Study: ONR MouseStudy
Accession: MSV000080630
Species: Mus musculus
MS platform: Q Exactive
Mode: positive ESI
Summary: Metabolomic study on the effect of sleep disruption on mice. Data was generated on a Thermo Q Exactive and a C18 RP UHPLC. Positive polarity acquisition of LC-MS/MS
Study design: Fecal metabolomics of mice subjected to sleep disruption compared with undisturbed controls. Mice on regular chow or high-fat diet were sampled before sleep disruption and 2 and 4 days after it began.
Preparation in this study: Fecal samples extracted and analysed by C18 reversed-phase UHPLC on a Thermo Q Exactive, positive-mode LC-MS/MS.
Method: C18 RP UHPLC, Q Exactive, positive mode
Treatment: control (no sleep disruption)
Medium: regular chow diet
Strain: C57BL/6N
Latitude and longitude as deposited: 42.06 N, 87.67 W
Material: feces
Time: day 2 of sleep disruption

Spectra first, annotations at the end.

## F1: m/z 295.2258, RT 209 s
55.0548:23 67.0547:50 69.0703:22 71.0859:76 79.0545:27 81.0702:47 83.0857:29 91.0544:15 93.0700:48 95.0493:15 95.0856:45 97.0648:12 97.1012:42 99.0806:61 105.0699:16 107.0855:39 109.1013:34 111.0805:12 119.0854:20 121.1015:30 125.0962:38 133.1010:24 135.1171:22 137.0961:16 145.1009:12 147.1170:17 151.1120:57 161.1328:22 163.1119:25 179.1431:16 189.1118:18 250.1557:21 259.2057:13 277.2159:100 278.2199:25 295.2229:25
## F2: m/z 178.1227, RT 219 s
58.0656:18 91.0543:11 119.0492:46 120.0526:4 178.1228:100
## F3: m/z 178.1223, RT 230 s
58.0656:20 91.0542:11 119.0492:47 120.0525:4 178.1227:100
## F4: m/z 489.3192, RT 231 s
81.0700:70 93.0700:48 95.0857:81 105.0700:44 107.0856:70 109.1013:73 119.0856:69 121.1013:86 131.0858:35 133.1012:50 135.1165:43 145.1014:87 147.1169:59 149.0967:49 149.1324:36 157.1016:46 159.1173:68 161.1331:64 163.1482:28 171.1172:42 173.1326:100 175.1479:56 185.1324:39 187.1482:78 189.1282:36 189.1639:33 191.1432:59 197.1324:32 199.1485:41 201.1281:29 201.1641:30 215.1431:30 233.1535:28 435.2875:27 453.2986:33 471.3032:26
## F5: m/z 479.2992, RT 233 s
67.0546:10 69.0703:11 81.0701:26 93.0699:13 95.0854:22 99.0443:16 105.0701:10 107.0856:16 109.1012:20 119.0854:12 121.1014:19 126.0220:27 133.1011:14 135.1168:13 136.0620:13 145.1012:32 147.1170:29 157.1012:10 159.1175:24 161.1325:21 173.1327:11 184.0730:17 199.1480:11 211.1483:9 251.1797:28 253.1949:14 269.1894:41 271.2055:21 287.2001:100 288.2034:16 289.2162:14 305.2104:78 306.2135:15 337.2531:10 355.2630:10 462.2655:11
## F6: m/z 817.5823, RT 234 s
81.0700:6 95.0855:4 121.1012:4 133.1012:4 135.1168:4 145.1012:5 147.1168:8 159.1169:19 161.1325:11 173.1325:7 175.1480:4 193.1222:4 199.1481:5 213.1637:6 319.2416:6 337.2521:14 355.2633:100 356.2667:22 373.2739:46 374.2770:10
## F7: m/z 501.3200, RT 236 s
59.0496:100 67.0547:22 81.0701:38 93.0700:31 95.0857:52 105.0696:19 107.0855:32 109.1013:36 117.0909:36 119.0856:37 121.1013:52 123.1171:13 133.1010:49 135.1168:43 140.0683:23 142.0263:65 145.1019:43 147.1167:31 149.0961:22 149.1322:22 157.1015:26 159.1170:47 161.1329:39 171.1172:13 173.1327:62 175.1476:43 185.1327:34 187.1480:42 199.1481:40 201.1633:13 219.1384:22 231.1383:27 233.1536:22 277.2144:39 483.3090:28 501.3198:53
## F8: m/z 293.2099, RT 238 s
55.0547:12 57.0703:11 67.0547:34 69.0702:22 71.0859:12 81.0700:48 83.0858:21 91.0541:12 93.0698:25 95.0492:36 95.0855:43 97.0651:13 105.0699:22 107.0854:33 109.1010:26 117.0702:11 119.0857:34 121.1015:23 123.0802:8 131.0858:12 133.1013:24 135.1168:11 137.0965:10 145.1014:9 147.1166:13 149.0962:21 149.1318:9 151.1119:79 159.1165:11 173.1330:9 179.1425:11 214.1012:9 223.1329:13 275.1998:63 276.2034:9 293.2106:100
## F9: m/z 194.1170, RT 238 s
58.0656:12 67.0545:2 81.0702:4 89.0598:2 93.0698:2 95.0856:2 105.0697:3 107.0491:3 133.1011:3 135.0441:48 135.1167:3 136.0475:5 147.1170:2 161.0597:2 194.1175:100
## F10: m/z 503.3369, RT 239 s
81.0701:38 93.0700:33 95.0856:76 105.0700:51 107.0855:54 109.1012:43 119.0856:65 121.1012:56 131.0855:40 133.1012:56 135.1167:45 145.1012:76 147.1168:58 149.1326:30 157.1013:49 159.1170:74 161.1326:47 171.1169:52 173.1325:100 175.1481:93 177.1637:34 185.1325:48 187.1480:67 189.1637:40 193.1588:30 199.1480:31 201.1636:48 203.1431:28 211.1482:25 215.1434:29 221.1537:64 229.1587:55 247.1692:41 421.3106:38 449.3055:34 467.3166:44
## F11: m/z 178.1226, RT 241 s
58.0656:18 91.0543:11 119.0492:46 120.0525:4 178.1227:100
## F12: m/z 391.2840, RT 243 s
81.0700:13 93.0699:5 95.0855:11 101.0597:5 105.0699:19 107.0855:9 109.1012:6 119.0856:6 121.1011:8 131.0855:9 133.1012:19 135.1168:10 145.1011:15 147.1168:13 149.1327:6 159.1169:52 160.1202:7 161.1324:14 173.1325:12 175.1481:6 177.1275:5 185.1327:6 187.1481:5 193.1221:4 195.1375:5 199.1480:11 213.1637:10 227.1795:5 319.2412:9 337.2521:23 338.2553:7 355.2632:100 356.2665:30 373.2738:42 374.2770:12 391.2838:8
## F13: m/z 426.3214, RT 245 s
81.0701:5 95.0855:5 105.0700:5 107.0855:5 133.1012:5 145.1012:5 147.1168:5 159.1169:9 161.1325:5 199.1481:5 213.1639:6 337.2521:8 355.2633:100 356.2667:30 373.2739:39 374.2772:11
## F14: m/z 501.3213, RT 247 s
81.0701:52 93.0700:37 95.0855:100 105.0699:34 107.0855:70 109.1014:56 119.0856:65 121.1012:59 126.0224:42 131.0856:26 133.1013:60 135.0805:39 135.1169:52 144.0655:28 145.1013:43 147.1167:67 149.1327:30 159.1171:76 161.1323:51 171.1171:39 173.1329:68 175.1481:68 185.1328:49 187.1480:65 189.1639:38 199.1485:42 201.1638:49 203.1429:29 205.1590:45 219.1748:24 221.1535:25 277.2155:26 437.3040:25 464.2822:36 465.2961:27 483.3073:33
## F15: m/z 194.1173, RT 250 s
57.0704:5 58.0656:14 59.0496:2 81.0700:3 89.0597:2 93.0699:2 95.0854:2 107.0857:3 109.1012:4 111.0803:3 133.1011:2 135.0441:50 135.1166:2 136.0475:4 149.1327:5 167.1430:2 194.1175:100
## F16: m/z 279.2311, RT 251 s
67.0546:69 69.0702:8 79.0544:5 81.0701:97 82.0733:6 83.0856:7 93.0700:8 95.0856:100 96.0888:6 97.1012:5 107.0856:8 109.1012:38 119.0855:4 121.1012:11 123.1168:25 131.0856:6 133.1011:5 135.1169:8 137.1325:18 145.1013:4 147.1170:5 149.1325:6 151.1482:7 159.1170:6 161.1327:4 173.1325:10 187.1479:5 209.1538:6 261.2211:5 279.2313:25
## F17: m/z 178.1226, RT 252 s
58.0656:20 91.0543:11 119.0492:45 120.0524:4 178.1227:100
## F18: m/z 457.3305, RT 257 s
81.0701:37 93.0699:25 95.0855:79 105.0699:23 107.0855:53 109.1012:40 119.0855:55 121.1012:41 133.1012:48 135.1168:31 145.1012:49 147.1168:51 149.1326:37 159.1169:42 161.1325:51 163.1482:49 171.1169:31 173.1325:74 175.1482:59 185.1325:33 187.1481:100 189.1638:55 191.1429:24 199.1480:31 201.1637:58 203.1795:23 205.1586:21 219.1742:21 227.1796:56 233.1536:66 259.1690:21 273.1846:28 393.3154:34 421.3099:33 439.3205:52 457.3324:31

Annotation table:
F1 (295.2258): The ion is C18H31O3+. Confidence 1.00.
Fragment ions: 55.0548 = C4H7+ | 67.0547 = C5H7+ | 69.0703 = C5H9+ | 71.0859 = C5H11+ | 79.0545 = C6H7+ | 81.0702 = C6H9+ | 83.0857 = C6H11+ | 91.0544 = C7H7+ | 93.0700 = C7H9+ | 95.0493 = C6H7O+ | 95.0856 = C7H11+ | 97.0648 = C6H9O+ | 97.1012 = C7H13+ | 99.0806 = C6H11O+ | 105.0699 = C8H9+ | 107.0855 = C8H11+ | 109.1013 = C8H13+ | 111.0805 = C7H11O+ | 119.0854 = C9H11+ | 125.0962 = C8H13O+ | 133.1010 = C10H13+ | 135.1171 = C10H15+ | 137.0961 = C9H13O+ | 145.1009 = C11H13+ | 147.1170 = C11H15+ | 151.1120 = C10H15O+ | 161.1328 = C12H17+ | 163.1119 = C11H15O+ | 179.1431 = C12H19O+ | 259.2057 = C18H27O+ loss of 2 H2O | 277.2159 = C18H29O2+ loss of H2O
F2 (178.1227): The ion is C11H16NO+. Class: Benzene and substituted derivatives. Confidence 1.00.
Possible structures for C11H16NO [M]+ (probability): 34% (3-formylphenyl)methyl-trimethylazanium, C[N+](C)(C)Cc1cccc(C=O)c1 | 27% (2-formylphenyl)methyl-trimethylazanium, C[N+](C)(C)Cc1ccccc1C=O | 16% trimethyl(phenacyl)azanium, C[N+](C)(C)CC(=O)c1ccccc1 | 4% (4-formylphenyl)methyl-trimethylazanium, C[N+](C)(C)Cc1ccc(C=O)cc1 | 19% something else
Fragment ions: 58.0656 = C3H8N+ | 91.0543 = C7H7+ loss of C4H9NO | 119.0492 = C8H7O+ loss of C3H9N | 178.1228 = C11H16NO+ precursor
F3 (178.1223): The ion is C11H16NO+.
Possible structures for C11H16NO [M]+ (probability): 34% (3-formylphenyl)methyl-trimethylazanium, C[N+](C)(C)Cc1cccc(C=O)c1 | 27% (2-formylphenyl)methyl-trimethylazanium, C[N+](C)(C)Cc1ccccc1C=O | 16% trimethyl(phenacyl)azanium, C[N+](C)(C)CC(=O)c1ccccc1 | 4% (4-formylphenyl)methyl-trimethylazanium, C[N+](C)(C)Cc1ccc(C=O)cc1 | 19% something else
Fragment ions: 58.0656 = C3H8N+ | 91.0542 = C7H7+ loss of C4H9NO | 119.0492 = C8H7O+ loss of C3H9N | 178.1227 = C11H16NO+ precursor
F4 (489.3192): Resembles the [M+H-H2O]+ spectrum of Arjungenin (CC1(C)CCC2(C(=O)O)CCC3(C)C(=CCC4C5(C)CC(O)C(O)C(C)(CO)C5CCC43C)C2C1O, m/z 487.3418); the precursor differs by +O -CH2. That gives C29H45O6+. Treat the relationship as a lead only.
Fragment ions: 93.0700 = C7H9+ | 95.0857 = C7H11+ | 105.0700 = C8H9+ | 109.1013 = C8H13+ | 119.0856 = C9H11+ | 131.0858 = C10H11+ | 133.1012 = C10H13+ | 135.1165 = C10H15+ | 145.1014 = C11H13+ | 147.1169 = C11H15+ | 149.0967 = C10H13O+ | 157.1016 = C12H13+ | 159.1173 = C12H15+ | 161.1331 = C12H17+ | 163.1482 = C12H19+ | 171.1172 = C13H15+ | 173.1326 = C13H17+ | 175.1479 = C13H19+ | 185.1324 = C14H17+ | 187.1482 = C14H19+ | 189.1282 = C13H17O+ | 189.1639 = C14H21+ | 191.1432 = C13H19O+ | 197.1324 = C15H17+ | 199.1485 = C15H19+ | 201.1281 = C14H17O+ | 201.1641 = C15H21+ | 435.2875 = C29H39O3+ loss of 3 H2O | 453.2986 = C29H41O4+ loss of 2 H2O
F5 (479.2992): C27H43O7+; most likely C27H42O7 as [M+H]+. No structure assigned. Class: Steroids and steroid derivatives. Confidence 0.94.
Fragment ions: 67.0546 = C5H7+ | 69.0703 = C5H9+ | 81.0701 = C6H9+ | 93.0699 = C7H9+ | 95.0854 = C7H11+ | 99.0443 = C5H7O2+ | 105.0701 = C8H9+ | 107.0856 = C8H11+ | 109.1012 = C8H13+ | 119.0854 = C9H11+ | 133.1011 = C10H13+ | 135.1168 = C10H15+ | 145.1012 = C11H13+ | 147.1170 = C11H15+ | 157.1012 = C12H13+ | 159.1175 = C12H15+ | 161.1325 = C12H17+ | 173.1327 = C13H17+ | 184.0730 = C9H12O4+• | 199.1480 = C15H19+ | 211.1483 = C16H19+ | 251.1797 = C19H23+ | 253.1949 = C19H25+ | 269.1894 = C19H25O+ | 271.2055 = C19H27O+ | 287.2001 = C19H27O2+ | 289.2162 = C19H29O2+ | 305.2104 = C19H29O3+ | 337.2531 = C24H33O+ | 355.2630 = C24H35O2+
F6 (817.5823): The ion is C48H81O10+.
Possible structures for C24H40O5 [2M+H]+ (probability): 30% Muricholic acid, CC(CCC(=O)O)C1CCC2C3C(O)C(O)C4CC(O)CCC4(C)C3CCC12C | 70% something else
Fragment ions: 81.0700 = C6H9+ | 95.0855 = C7H11+ | 133.1012 = C10H13+ | 135.1168 = C10H15+ | 145.1012 = C11H13+ | 147.1168 = C11H15+ | 159.1169 = C12H15+ | 161.1325 = C12H17+ | 173.1325 = C13H17+ | 175.1480 = C13H19+ | 193.1222 = C12H17O2+ | 199.1481 = C15H19+ | 213.1637 = C16H21+ | 319.2416 = C24H31+ | 337.2521 = C24H33O+ | 355.2633 = C24H35O2+ | 373.2739 = C24H37O3+
F7 (501.3200): The ion is C30H45O6+. Confidence 1.00.
Fragment ions: 59.0496 = C3H7O+ | 67.0547 = C5H7+ | 81.0701 = C6H9+ | 93.0700 = C7H9+ | 95.0857 = C7H11+ | 105.0696 = C8H9+ | 107.0855 = C8H11+ | 109.1013 = C8H13+ | 117.0909 = C6H13O2+ | 119.0856 = C9H11+ | 123.1171 = C9H15+ | 133.1010 = C10H13+ | 135.1168 = C10H15+ | 142.0263 = C6H6O4+• | 145.1019 = C11H13+ | 147.1167 = C11H15+ | 149.0961 = C10H13O+ | 149.1322 = C11H17+ | 157.1015 = C12H13+ | 159.1170 = C12H15+ | 161.1329 = C12H17+ | 171.1172 = C13H15+ | 173.1327 = C13H17+ | 175.1476 = C13H19+ | 185.1327 = C14H17+ | 187.1480 = C14H19+ | 199.1481 = C15H19+ | 201.1633 = C15H21+ | 219.1384 = C14H19O2+ | 231.1383 = C15H19O2+ | 233.1536 = C15H21O2+ | 483.3090 = C30H43O5+ loss of H2O | 501.3198 = C30H45O6+ precursor
F8 (293.2099): The ion is C18H29O3+. Class: Fatty Acyls.
Fragment ions: 55.0547 = C4H7+ | 57.0703 = C4H9+ | 67.0547 = C5H7+ | 69.0702 = C5H9+ | 71.0859 = C5H11+ | 81.0700 = C6H9+ | 83.0858 = C6H11+ | 91.0541 = C7H7+ | 93.0698 = C7H9+ | 95.0492 = C6H7O+ | 95.0855 = C7H11+ | 97.0651 = C6H9O+ | 105.0699 = C8H9+ | 107.0854 = C8H11+ | 109.1010 = C8H13+ | 117.0702 = C9H9+ | 119.0857 = C9H11+ | 123.0802 = C8H11O+ | 131.0858 = C10H11+ | 133.1013 = C10H13+ | 135.1168 = C10H15+ | 137.0965 = C9H13O+ | 145.1014 = C11H13+ | 147.1166 = C11H15+ | 149.0962 = C10H13O+ | 149.1318 = C11H17+ | 151.1119 = C10H15O+ | 159.1165 = C12H15+ | 173.1330 = C13H17+ | 179.1425 = C12H19O+ | 223.1329 = C13H19O3+ loss of C5H10 | 275.1998 = C18H27O2+ loss of H2O | 293.2106 = C18H29O3+ precursor
F9 (194.1170): The ion is C11H16NO2+.
Possible structures for C11H16NO2 [M]+ (probability): 30% (4-carboxyphenyl)methyl-trimethylazanium, C[N+](C)(C)Cc1ccc(C(=O)O)cc1 | 70% something else
Fragment ions: 58.0656 = C3H8N+ | 67.0545 = C5H7+ | 81.0702 = C6H9+ | 93.0698 = C7H9+ | 95.0856 = C7H11+ loss of C4H5NO2 | 105.0697 = C8H9+ loss of C3H7NO2 | 107.0491 = C7H7O+ loss of C4H9NO | 133.1011 = C10H13+ loss of CH3NO2 | 135.0441 = C8H7O2+ loss of C3H9N | 135.1167 = C10H15+ loss of CHNO2 | 194.1175 = C11H16NO2+ precursor
F10 (503.3369): C30H46O6, [M+H]+: ilexgeninA or an isomer (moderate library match). CC1CCC2(C(=O)O)CCC3(C)C(=CCC4C5(C)CCC(O)C(C)(C(=O)O)C5CCC43C)C2C1(C)O. Compound class: Prenol lipids.
Fragment ions: 81.0701 = C6H9+ | 93.0700 = C7H9+ | 95.0856 = C7H11+ | 105.0700 = C8H9+ | 107.0855 = C8H11+ | 109.1012 = C8H13+ | 119.0856 = C9H11+ | 131.0855 = C10H11+ | 133.1012 = C10H13+ | 135.1167 = C10H15+ | 145.1012 = C11H13+ | 147.1168 = C11H15+ | 149.1326 = C11H17+ | 157.1013 = C12H13+ | 159.1170 = C12H15+ | 161.1326 = C12H17+ | 171.1169 = C13H15+ | 173.1325 = C13H17+ | 175.1481 = C13H19+ | 177.1637 = C13H21+ | 185.1325 = C14H17+ | 187.1480 = C14H19+ | 189.1637 = C14H21+ | 193.1588 = C13H21O+ | 199.1480 = C15H19+ | 201.1636 = C15H21+ | 221.1537 = C14H21O2+ | 247.1692 = C16H23O2+ | 421.3106 = C29H41O2+ loss of CH6O4 | 467.3166 = C30H43O4+ loss of 2 H2O
F11 (178.1226): The ion is C11H16NO+. Class: Benzene and substituted derivatives. Confidence 1.00.
Possible structures for C11H16NO [M]+ (probability): 34% (3-formylphenyl)methyl-trimethylazanium, C[N+](C)(C)Cc1cccc(C=O)c1 | 27% (2-formylphenyl)methyl-trimethylazanium, C[N+](C)(C)Cc1ccccc1C=O | 16% trimethyl(phenacyl)azanium, C[N+](C)(C)CC(=O)c1ccccc1 | 4% (4-formylphenyl)methyl-trimethylazanium, C[N+](C)(C)Cc1ccc(C=O)cc1 | 19% something else
Fragment ions: 58.0656 = C3H8N+ | 91.0543 = C7H7+ loss of C4H9NO | 119.0492 = C8H7O+ loss of C3H9N | 178.1227 = C11H16NO+ precursor
F12 (391.2840): The ion is C24H39O4+. Class: Steroids and steroid derivatives.
Fragment ions: 81.0700 = C6H9+ | 93.0699 = C7H9+ | 95.0855 = C7H11+ | 101.0597 = C5H9O2+ | 105.0699 = C8H9+ | 107.0855 = C8H11+ | 109.1012 = C8H13+ | 119.0856 = C9H11+ | 131.0855 = C10H11+ | 133.1012 = C10H13+ | 135.1168 = C10H15+ | 145.1011 = C11H13+ | 147.1168 = C11H15+ | 149.1327 = C11H17+ | 159.1169 = C12H15+ | 161.1324 = C12H17+ | 173.1325 = C13H17+ | 175.1481 = C13H19+ | 177.1275 = C12H17O+ | 185.1327 = C14H17+ | 187.1481 = C14H19+ | 193.1221 = C12H17O2+ | 195.1375 = C12H19O2+ | 199.1480 = C15H19+ | 213.1637 = C16H21+ | 227.1795 = C17H23+ | 319.2412 = C24H31+ loss of H8O4 | 337.2521 = C24H33O+ loss of 3 H2O | 355.2632 = C24H35O2+ loss of 2 H2O | 373.2738 = C24H37O3+ loss of H2O | 391.2838 = C24H39O4+ precursor
F13 (426.3214): [M+NH4]+, C24H40O5, CC(CCC(=O)O)C1CCC2C3C(O)CC4CC(O)CCC4(C)C3CC(O)C12C, cholic acid [level 2] No standard was run, so an isomer is possible. Compound class: Lipids and lipid-like molecules > Steroids and steroid derivatives.
Fragment ions: 81.0701 = C6H9+ | 95.0855 = C7H11+ | 105.0700 = C8H9+ | 107.0855 = C8H11+ | 133.1012 = C10H13+ | 145.1012 = C11H13+ | 147.1168 = C11H15+ | 159.1169 = C12H15+ | 161.1325 = C12H17+ | 199.1481 = C15H19+ | 213.1639 = C16H21+ | 337.2521 = C24H33O+ loss of H11NO4 | 355.2633 = C24H35O2+ loss of H9NO3 | 373.2739 = C24H37O3+ loss of 2 H2O + NH3
F14 (501.3213): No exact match. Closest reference: ilexgeninA, CC1CCC2(C(=O)O)CCC3(C)C(=CCC4C5(C)CCC(O)C(C)(C(=O)O)C5CCC43C)C2C1(C)O ([M+H]+ 503.3367), shifted by -2.0157 (-H2). Likely C30H44O6, observed as [M+H]+. The scaffold is a hypothesis.
Fragment ions: 81.0701 = C6H9+ | 93.0700 = C7H9+ | 95.0855 = C7H11+ | 105.0699 = C8H9+ | 107.0855 = C8H11+ | 109.1014 = C8H13+ | 119.0856 = C9H11+ | 131.0856 = C10H11+ | 133.1013 = C10H13+ | 135.1169 = C10H15+ | 145.1013 = C11H13+ | 147.1167 = C11H15+ | 149.1327 = C11H17+ | 159.1171 = C12H15+ | 161.1323 = C12H17+ | 171.1171 = C13H15+ | 173.1329 = C13H17+ | 175.1481 = C13H19+ | 185.1328 = C14H17+ | 187.1480 = C14H19+ | 189.1639 = C14H21+ | 199.1485 = C15H19+ | 201.1638 = C15H21+ | 219.1748 = C15H23O+ | 221.1535 = C14H21O2+ | 437.3040 = C29H41O3+ loss of CH2O2 + H2O
F15 (194.1173): The ion is C11H16NO2+.
Possible structures for C11H16NO2 [M]+ (probability): 30% (4-carboxyphenyl)methyl-trimethylazanium, C[N+](C)(C)Cc1ccc(C(=O)O)cc1 | 70% something else
Fragment ions: 57.0704 = C4H9+ | 58.0656 = C3H8N+ | 59.0496 = C3H7O+ | 81.0700 = C6H9+ | 93.0699 = C7H9+ | 95.0854 = C7H11+ loss of C4H5NO2 | 107.0857 = C8H11+ loss of C3H5NO2 | 109.1012 = C8H13+ loss of C3H3NO2 | 111.0803 = C7H11O+ loss of C4H5NO | 133.1011 = C10H13+ loss of CH3NO2 | 135.0441 = C8H7O2+ loss of C3H9N | 135.1166 = C10H15+ loss of CHNO2 | 194.1175 = C11H16NO2+ precursor
F16 (279.2311): The ion is C18H31O2+.
Fragment ions: 67.0546 = C5H7+ | 69.0702 = C5H9+ | 79.0544 = C6H7+ | 81.0701 = C6H9+ | 83.0856 = C6H11+ | 93.0700 = C7H9+ | 95.0856 = C7H11+ | 97.1012 = C7H13+ | 107.0856 = C8H11+ | 109.1012 = C8H13+ | 119.0855 = C9H11+ | 123.1168 = C9H15+ | 131.0856 = C10H11+ | 133.1011 = C10H13+ | 135.1169 = C10H15+ | 137.1325 = C10H17+ | 145.1013 = C11H13+ | 147.1170 = C11H15+ | 149.1325 = C11H17+ | 151.1482 = C11H19+ | 161.1327 = C12H17+ | 209.1538 = C13H21O2+ loss of C5H10 | 261.2211 = C18H29O+ loss of H2O | 279.2313 = C18H31O2+ precursor
F17 (178.1226): The ion is C11H16NO+. Class: Benzene and substituted derivatives. Confidence 1.00.
Possible structures for C11H16NO [M]+ (probability): 34% (3-formylphenyl)methyl-trimethylazanium, C[N+](C)(C)Cc1cccc(C=O)c1 | 27% (2-formylphenyl)methyl-trimethylazanium, C[N+](C)(C)Cc1ccccc1C=O | 16% trimethyl(phenacyl)azanium, C[N+](C)(C)CC(=O)c1ccccc1 | 4% (4-formylphenyl)methyl-trimethylazanium, C[N+](C)(C)Cc1ccc(C=O)cc1 | 19% something else
Fragment ions: 58.0656 = C3H8N+ | 91.0543 = C7H7+ loss of C4H9NO | 119.0492 = C8H7O+ loss of C3H9N | 178.1227 = C11H16NO+ precursor
F18 (457.3305): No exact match. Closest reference: Platanic acid, CC(=O)C1CCC2(C(=O)O)CCC3(C)C(CCC4C5(C)CCC(O)C(C)(C)C5CCC43C)C12 ([M+H]+ 459.3469), shifted by -2.0157 (-H2). Ion C29H45O4+, neutral C29H44O4. Most simply two fewer hydrogens (one more ring or double bond), position undetermined. The formula is firmer than the structure.
Fragment ions: 81.0701 = C6H9+ | 93.0699 = C7H9+ | 95.0855 = C7H11+ | 105.0699 = C8H9+ | 107.0855 = C8H11+ | 109.1012 = C8H13+ | 119.0855 = C9H11+ | 133.1012 = C10H13+ | 135.1168 = C10H15+ | 145.1012 = C11H13+ | 147.1168 = C11H15+ | 149.1326 = C11H17+ | 159.1169 = C12H15+ | 161.1325 = C12H17+ | 163.1482 = C12H19+ | 171.1169 = C13H15+ | 173.1325 = C13H17+ | 175.1482 = C13H19+ | 185.1325 = C14H17+ | 187.1481 = C14H19+ | 189.1638 = C14H21+ | 191.1429 = C13H19O+ | 199.1480 = C15H19+ | 201.1637 = C15H21+ | 203.1795 = C15H23+ | 205.1586 = C14H21O+ | 233.1536 = C15H21O2+ | 393.3154 = C28H41O+ loss of CH2O2 + H2O | 421.3099 = C29H41O2+ loss of 2 H2O | 439.3205 = C29H43O3+ loss of H2O | 457.3324 = C29H45O4+ precursor
